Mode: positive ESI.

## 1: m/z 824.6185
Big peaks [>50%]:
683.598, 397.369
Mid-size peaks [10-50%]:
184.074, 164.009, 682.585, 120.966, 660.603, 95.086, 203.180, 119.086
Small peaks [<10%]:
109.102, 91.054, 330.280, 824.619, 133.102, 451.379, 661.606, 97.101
The ion is C47H87NO8P+. Likely class: Glycerophospholipids. Retention time: 23.7 min.
Peak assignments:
91.054 C7H7+
95.086 C7H11+
97.101 C7H13+
109.102 C8H13+
119.086 C9H11+
133.102 C10H13+
184.074 C5H15NO4P+
203.180 C15H23+
330.280 C22H36NO+
397.369 C25H49O3+
451.379 C28H51O4+
683.598 C45H79O4+ loss of C2H8NO4P
824.619 C47H87NO8P+ precursor

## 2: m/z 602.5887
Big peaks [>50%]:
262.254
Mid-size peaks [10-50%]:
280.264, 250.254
The ion is C40H76NO2+. Likely class: Fatty Acyls. Retention time: 23.9 min.
Peak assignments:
250.254 C17H32N+
262.254 C18H32N+
280.264 C18H34NO+

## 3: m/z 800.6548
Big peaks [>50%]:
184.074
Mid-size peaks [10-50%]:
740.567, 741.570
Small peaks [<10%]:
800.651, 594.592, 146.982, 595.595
[M+H]+ of PC O-38:2, C46H90NO7P. Retention time: 24.1 min.
Peak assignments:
184.074 C5H15NO4P+
800.651 C46H91NO7P+ precursor

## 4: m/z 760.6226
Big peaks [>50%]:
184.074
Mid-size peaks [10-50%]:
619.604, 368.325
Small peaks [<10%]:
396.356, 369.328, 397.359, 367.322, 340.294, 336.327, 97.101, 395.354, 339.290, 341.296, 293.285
The ion is C43H87NO7P+. Likely class: Glycerophospholipids. Retention time: 24.2 min.
Peak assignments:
97.101 C7H13+
184.074 C5H15NO4P+
336.327 C22H42NO+
367.322 C23H43O3+
395.354 C25H47O3+
619.604 C41H79O3+ loss of C2H8NO4P

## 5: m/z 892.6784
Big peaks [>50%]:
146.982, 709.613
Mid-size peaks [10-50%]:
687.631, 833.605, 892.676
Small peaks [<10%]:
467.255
C50H96NNaO8P+; most likely C50H96NO8P as [M+Na]+. No structure assigned. Retention time: 24.3 min.
Peak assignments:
146.982 C2H5NaO4P+
467.255 C23H41NaO6P+
687.631 C45H83O4+
833.605 C47H87NaO8P+ loss of C3H9N
892.676 C50H96NNaO8P+ precursor

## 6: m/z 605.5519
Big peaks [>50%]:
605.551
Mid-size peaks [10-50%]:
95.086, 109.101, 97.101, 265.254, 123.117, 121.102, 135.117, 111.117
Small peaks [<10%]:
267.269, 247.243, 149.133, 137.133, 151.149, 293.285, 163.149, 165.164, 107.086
C39H73O4+; most likely C39H74O5 as [M+H-H2O]+. No structure assigned. Likely class: Glycerolipids. Retention time: 24.4 min.
Peak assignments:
95.086 C7H11+
97.101 C7H13+
107.086 C8H11+
109.101 C8H13+
111.117 C8H15+
121.102 C9H13+
123.117 C9H15+
135.117 C10H15+
137.133 C10H17+
149.133 C11H17+
151.149 C11H19+
163.149 C12H19+
165.164 C12H21+
247.243 C18H31+
265.254 C18H33O+
267.269 C18H35O+
293.285 C20H37O+
605.551 C39H73O4+ precursor

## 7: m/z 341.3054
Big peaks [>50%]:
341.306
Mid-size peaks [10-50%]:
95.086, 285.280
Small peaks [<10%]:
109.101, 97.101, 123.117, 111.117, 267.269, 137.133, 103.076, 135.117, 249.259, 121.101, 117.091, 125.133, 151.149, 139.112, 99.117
The ion is C21H41O3+. Likely class: Glycerolipids. Retention time: 24.5 min.
Peak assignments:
95.086 C7H11+
97.101 C7H13+
99.117 C7H15+
103.076 C5H11O2+
109.101 C8H13+
111.117 C8H15+
117.091 C6H13O2+
121.101 C9H13+
123.117 C9H15+
125.133 C9H17+
135.117 C10H15+
137.133 C10H17+
139.112 C9H15O+
151.149 C11H19+ loss of C10H22O3
249.259 C18H33+ loss of C3H8O3
267.269 C18H35O+ loss of C3H6O2
285.280 C18H37O2+ loss of C3H4O
341.306 C21H41O3+ precursor

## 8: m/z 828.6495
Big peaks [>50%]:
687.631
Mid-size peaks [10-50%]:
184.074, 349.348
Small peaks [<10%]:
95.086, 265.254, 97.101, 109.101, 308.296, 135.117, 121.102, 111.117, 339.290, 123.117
The ion is C47H91NO8P+. Retention time: 24.5 min.
Peak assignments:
95.086 C7H11+
97.101 C7H13+
109.101 C8H13+
184.074 C5H15NO4P+
265.254 C18H33O+
308.296 C20H38NO+
349.348 C24H45O+
687.631 C45H83O4+ loss of C2H8NO4P

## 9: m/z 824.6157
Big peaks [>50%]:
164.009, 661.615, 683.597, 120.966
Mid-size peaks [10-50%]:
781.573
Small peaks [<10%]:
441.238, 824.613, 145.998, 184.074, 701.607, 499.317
C45H88NNaO8P+; most likely C45H88NO8P as [M+Na]+. No structure assigned. Likely class: Glycerophospholipids. Retention time: 24.5 min.
Peak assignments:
145.998 C2H6NNaO3P+
164.009 C2H8NNaO4P+
441.238 C21H39NaO6P+
661.615 C43H81O4+ loss of C2H7NNaO4P
683.597 C43H80NaO4+ loss of C2H8NO4P
781.573 C43H83NaO8P+ loss of C2H5N
824.613 C45H88NNaO8P+ precursor

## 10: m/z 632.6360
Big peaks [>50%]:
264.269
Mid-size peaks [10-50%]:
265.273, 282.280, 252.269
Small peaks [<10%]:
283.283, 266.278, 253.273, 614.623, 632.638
Cer 18:1;O2/24:0, C42H83NO3, [M+H-H2O]+; ceramide by its class-specific fragments. Retention time: 24.6 min.
Peak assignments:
252.269 C17H34N+
264.269 C18H34N+
282.280 C18H36NO+
614.623 C42H80NO+ loss of H2O
632.638 C42H82NO2+ precursor

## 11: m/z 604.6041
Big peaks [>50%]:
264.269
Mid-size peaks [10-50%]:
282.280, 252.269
Lipid: Cer 18:1;O2/22:0 (C40H79NO3, [M+H-H2O]+). Retention time: 24.6 min.
Peak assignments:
252.269 C17H34N+
264.269 C18H34N+
282.280 C18H36NO+

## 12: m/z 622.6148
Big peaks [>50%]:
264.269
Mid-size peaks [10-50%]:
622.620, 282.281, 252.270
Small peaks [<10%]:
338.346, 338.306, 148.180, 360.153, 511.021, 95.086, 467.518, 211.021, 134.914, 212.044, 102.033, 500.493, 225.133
Lipid: Cer 18:1;O2/22:0 (C40H79NO3, [M+H]+). Double-bond positions are not determined. Retention time: 24.7 min.
Peak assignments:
252.270 C17H34N+
264.269 C18H34N+
338.306 C21H40NO2+
622.620 C40H80NO3+ precursor

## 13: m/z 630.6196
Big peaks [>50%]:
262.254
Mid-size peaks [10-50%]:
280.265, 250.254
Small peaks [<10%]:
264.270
The ion is C42H80NO2+. Likely class: Fatty Acyls. Retention time: 24.8 min.
Peak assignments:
250.254 C17H32N+
262.254 C18H32N+
264.270 C18H34N+
280.265 C18H34NO+

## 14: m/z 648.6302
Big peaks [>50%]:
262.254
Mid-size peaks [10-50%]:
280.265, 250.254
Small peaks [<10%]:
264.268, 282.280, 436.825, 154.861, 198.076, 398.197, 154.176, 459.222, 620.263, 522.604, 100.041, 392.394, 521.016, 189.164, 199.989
C42H82NO3+; most likely C42H81NO3 as [M+H]+. No structure assigned. Retention time: 24.8 min.
Peak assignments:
250.254 C17H32N+
262.254 C18H32N+
264.268 C18H34N+
280.265 C18H34NO+
282.280 C18H36NO+

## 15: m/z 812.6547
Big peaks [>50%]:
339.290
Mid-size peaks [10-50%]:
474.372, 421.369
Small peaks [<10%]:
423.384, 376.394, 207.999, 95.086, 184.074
C47H91NO7P+; most likely C47H90NO7P as [M+H]+. No structure assigned. Likely class: Glycerophospholipids. Retention time: 24.9 min.
Peak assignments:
95.086 C7H11+
184.074 C5H15NO4P+
339.290 C21H39O3+
376.394 C26H50N+
421.369 C27H49O3+
423.384 C27H51O3+
474.372 C26H53NO4P+

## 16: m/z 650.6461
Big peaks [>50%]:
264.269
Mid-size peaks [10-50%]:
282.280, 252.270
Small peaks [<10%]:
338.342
[M+H]+ of Cer 18:1;O2/24:0, C42H83NO3 (rule-based lipid annotation). Retention time: 25.4 min.
Peak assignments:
264.269 C18H34N+
282.280 C18H36NO+
338.342 C22H44NO+

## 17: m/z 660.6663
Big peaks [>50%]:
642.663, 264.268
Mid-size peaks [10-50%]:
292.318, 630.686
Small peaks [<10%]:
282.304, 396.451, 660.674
ceramide; Cer 18:1;O2/26:0; C44H87NO3; [M+H-H2O]+. Retention time: 26.2 min.
Peak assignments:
264.268 C18H34N+
660.674 C44H86NO2+ precursor

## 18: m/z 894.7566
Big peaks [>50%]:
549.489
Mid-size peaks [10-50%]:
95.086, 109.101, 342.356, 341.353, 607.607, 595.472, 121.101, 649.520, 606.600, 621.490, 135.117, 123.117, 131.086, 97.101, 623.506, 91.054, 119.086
[M+NH4]+ of TG 54:7, C57H96O6 (rule-based lipid annotation). Retention time: 27.0 min.
Peak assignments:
91.054 C7H7+
95.086 C7H11+
97.101 C7H13+
109.101 C8H13+
119.086 C9H11+
121.101 C9H13+
123.117 C9H15+
131.086 C10H11+
135.117 C10H15+
549.489 C35H65O4+
595.472 C39H63O4+
606.600 C43H76N+
607.607 C43H77N+•
621.490 C41H65O4+
623.506 C41H67O4+
649.520 C43H69O4+

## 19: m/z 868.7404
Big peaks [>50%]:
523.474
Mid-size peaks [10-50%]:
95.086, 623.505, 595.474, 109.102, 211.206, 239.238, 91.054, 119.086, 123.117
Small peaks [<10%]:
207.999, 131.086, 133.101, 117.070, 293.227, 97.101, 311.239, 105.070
[M+NH4]+ of TG 52:6, C55H94O6 (rule-based lipid annotation). Retention time: 27.0 min.
Peak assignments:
91.054 C7H7+
95.086 C7H11+
97.101 C7H13+
105.070 C8H9+
109.102 C8H13+
117.070 C9H9+
119.086 C9H11+
123.117 C9H15+
131.086 C10H11+
133.101 C10H13+
211.206 C14H27O+
239.238 C16H31O+
293.227 C22H29+
311.239 C22H31O+
523.474 C33H63O4+
595.474 C39H63O4+
623.505 C41H67O4+

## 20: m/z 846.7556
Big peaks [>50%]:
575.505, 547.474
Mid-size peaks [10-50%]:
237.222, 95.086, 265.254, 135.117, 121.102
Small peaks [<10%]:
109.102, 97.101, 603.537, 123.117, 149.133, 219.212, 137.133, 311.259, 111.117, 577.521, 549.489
[M+NH4]+ of TG 50:3, C53H96O6 (rule-based lipid annotation). Sum composition; the individual chains are not resolved. Retention time: 27.3 min.
Peak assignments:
95.086 C7H11+
97.101 C7H13+
109.102 C8H13+
111.117 C8H15+
121.102 C9H13+
123.117 C9H15+
135.117 C10H15+
137.133 C10H17+
149.133 C11H17+
219.212 C16H27+
237.222 C16H29O+
265.254 C18H33O+
311.259 C19H35O3+
547.474 C35H63O4+
575.505 C37H67O4+
577.521 C37H69O4+
603.537 C39H71O4+

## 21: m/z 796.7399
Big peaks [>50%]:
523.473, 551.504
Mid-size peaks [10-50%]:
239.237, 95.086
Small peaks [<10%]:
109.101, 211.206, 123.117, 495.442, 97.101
Level 3: TG 46:0 | C49H94O6 | [M+NH4]+. Only the total of carbons and double bonds is known. Retention time: 27.8 min.
Peak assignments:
95.086 C7H11+
109.101 C8H13+
123.117 C9H15+
211.206 C14H27O+
239.237 C16H31O+
495.442 C31H59O4+
523.473 C33H63O4+
551.504 C35H67O4+

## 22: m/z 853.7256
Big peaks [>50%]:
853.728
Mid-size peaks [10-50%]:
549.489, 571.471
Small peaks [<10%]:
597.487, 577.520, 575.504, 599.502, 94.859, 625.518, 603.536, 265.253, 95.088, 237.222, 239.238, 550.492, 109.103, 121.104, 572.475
C53H98NaO6+; most likely C53H98O6 as [M+Na]+. No structure assigned. Likely class: Glycerolipids. Retention time: 27.8 min.
Peak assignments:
237.222 C16H29O+
239.238 C16H31O+
265.253 C18H33O+
549.489 C35H65O4+
571.471 C35H64NaO4+
575.504 C37H67O4+
577.520 C37H69O4+
597.487 C37H66NaO4+
599.502 C37H68NaO4+
603.536 C39H71O4+
625.518 C39H70NaO4+
853.728 C53H98NaO6+ precursor

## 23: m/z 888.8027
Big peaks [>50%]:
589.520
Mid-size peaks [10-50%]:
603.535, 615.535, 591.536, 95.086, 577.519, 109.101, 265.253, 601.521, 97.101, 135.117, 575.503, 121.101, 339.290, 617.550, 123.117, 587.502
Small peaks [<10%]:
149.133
Level 3: TG 53:3 | C56H102O6 | [M+NH4]+. Retention time: 28.1 min.
Peak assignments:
95.086 C7H11+
97.101 C7H13+
109.101 C8H13+
121.101 C9H13+
123.117 C9H15+
135.117 C10H15+
149.133 C11H17+
265.253 C18H33O+
339.290 C21H39O3+
575.503 C37H67O4+
577.519 C37H69O4+
589.520 C38H69O4+
591.536 C38H71O4+
601.521 C39H69O4+
603.535 C39H71O4+
615.535 C40H71O4+
617.550 C40H73O4+

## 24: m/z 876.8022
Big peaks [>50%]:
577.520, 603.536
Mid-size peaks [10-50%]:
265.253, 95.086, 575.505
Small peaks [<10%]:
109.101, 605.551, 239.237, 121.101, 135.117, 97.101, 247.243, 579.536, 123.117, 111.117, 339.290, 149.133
Level 3: TG 52:2 | C55H102O6 | [M+NH4]+. Retention time: 28.3 min.
Peak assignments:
95.086 C7H11+
97.101 C7H13+
109.101 C8H13+
121.101 C9H13+
123.117 C9H15+
135.117 C10H15+
239.237 C16H31O+
247.243 C18H31+
265.253 C18H33O+
575.505 C37H67O4+
577.520 C37H69O4+
579.536 C37H71O4+
603.536 C39H71O4+
605.551 C39H73O4+

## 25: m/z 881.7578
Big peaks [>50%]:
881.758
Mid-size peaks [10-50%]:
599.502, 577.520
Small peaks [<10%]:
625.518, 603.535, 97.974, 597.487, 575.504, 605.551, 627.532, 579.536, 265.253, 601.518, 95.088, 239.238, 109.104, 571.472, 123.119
C55H102NaO6+; most likely C55H102O6 as [M+Na]+. No structure assigned. Likely class: Glycerolipids. Retention time: 28.3 min.
Peak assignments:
239.238 C16H31O+
265.253 C18H33O+
575.504 C37H67O4+
579.536 C37H71O4+
597.487 C37H66NaO4+
599.502 C37H68NaO4+
601.518 C37H70NaO4+
625.518 C39H70NaO4+
627.532 C39H72NaO4+
881.758 C55H102NaO6+ precursor

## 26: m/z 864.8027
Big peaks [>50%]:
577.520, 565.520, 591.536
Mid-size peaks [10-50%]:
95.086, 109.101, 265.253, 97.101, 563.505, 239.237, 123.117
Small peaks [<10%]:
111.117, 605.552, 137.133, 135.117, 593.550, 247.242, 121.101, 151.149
Lipid: TG 51:1 (C54H102O6, [M+NH4]+). Retention time: 28.4 min.
Peak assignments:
95.086 C7H11+
97.101 C7H13+
109.101 C8H13+
111.117 C8H15+
121.101 C9H13+
123.117 C9H15+
135.117 C10H15+
137.133 C10H17+
151.149 C11H19+
239.237 C16H31O+
247.242 C18H31+
265.253 C18H33O+
563.505 C36H67O4+
565.520 C36H69O4+
577.520 C37H69O4+
591.536 C38H71O4+
593.550 C38H73O4+
605.552 C39H73O4+

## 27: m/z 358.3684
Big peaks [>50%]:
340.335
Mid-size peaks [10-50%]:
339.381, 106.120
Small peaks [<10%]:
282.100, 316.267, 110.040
The ion is C22H48NO2+. Retention time: 28.5 min.
Ranked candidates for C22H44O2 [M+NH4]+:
behenic-acid, CCCCCCCCCCCCCCCCCCCCCC(=O)O, p=0.30
Butyl stearate, CCCCCCCCCCCCCCCCCC(=O)OCCCC, p=0.08
none of these, p=0.62

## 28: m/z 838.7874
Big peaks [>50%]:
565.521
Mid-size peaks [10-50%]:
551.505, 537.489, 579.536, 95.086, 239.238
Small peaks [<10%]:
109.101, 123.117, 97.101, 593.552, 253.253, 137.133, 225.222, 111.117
Level 3: TG 49:0 | C52H100O6 | [M+NH4]+. Retention time: 28.5 min.
Peak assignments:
95.086 C7H11+
97.101 C7H13+
109.101 C8H13+
123.117 C9H15+
137.133 C10H17+
239.238 C16H31O+
253.253 C17H33O+
537.489 C34H65O4+
551.505 C35H67O4+
565.521 C36H69O4+
579.536 C37H71O4+
593.552 C38H73O4+

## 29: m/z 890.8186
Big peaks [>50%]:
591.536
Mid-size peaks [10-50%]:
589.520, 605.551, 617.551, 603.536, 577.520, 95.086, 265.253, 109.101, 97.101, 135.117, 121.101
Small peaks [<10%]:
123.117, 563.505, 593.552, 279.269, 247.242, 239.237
triacylglycerol; TG 53:2; C56H104O6; [M+NH4]+. Only the total of carbons and double bonds is known. Retention time: 28.5 min.
Peak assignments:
95.086 C7H11+
97.101 C7H13+
109.101 C8H13+
121.101 C9H13+
123.117 C9H15+
135.117 C10H15+
239.237 C16H31O+
247.242 C18H31+
265.253 C18H33O+
279.269 C19H35O+
563.505 C36H67O4+
577.520 C37H69O4+
589.520 C38H69O4+
591.536 C38H71O4+
593.552 C38H73O4+
603.536 C39H71O4+
605.551 C39H73O4+
617.551 C40H73O4+

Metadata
Organism or sample type: Homo sapiens
Acquired on: LTQ Orbitrap Velos
Treatment: viral protein NSP4 plasmid
Strain: HEK293T
Time: 48 h
Material: cells
Project: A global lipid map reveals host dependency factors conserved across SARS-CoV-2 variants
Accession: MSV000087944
